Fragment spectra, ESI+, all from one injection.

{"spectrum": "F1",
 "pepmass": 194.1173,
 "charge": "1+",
 "peak_list": [[194.1177,999,"C11H16NO2+ (precursor)"],[89.0598,635],[135.0441,504,"C8H7O2+"],[133.0859,157],[170.9729,137],[58.0656,118,"C3H8N+"],[149.0598,91,"C9H9O2+"],[149.0963,75,"C10H13O+"],[135.0805,66,"C9H11O+"],[161.0597,59],[136.0472,50],[107.0492,34,"C7H7O+"],[93.0699,34,"C7H9+"],[149.0125,34],[95.0854,31,"C7H11+"],[105.0699,30,"C8H9+"],[141.9703,29],[177.0915,28,"C11H13O2+"]]}
The ion is C11H16NO2+. RT 0.9 min.

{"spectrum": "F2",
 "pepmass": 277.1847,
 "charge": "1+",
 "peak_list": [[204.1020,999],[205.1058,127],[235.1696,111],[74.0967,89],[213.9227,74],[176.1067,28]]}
Not annotated. RT 1.0 min.

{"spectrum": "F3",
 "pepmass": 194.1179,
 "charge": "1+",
 "peak_list": [[194.1176,999,"C11H16NO2+ (precursor)"],[89.0598,609],[135.0440,429,"C8H7O2+"],[133.0859,147],[170.9728,139],[58.0657,132,"C3H8N+"],[142.9782,87],[107.0491,67,"C7H7O+"],[149.0598,64,"C9H9O2+"],[149.0961,60,"C10H13O+"],[135.0808,57,"C9H11O+"],[107.0856,34,"C8H11+"],[133.0647,33,"C9H9O+"],[161.0603,33],[177.0912,32,"C11H13O2+"],[177.1639,31],[87.0442,30,"C4H7O2+"],[81.0701,29,"C6H9+"]]}
The ion is C11H16NO2+. RT 1.1 min.

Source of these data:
Species: Homo sapiens
MS platform: Q Exactive
Run details: method: C18 reverse phase, positive ESI, Q Exactive; extract: ethanol-water (9:1)
